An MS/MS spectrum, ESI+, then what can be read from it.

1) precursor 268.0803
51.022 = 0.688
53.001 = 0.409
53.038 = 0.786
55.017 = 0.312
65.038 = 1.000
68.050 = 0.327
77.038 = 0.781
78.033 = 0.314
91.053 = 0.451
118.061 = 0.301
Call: Best formula C12H13NO6 as [M+H]+; not identified further. Elutes at 0.9 min.
Peak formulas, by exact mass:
  91.053: C7H7+
  78.033: C5H4N+
  77.038: C6H5+
  68.050: C4H6N+
  65.038: C5H5+
  55.017: C3H3O+
  53.038: C4H5+
  53.001: C3HO+
  51.022: C4H3+

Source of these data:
Source: Antarctic bacteria
Instrument: Agilent QTOF
Medium: CGA
Treatment: sodium nitroprusside (SNP)
Study: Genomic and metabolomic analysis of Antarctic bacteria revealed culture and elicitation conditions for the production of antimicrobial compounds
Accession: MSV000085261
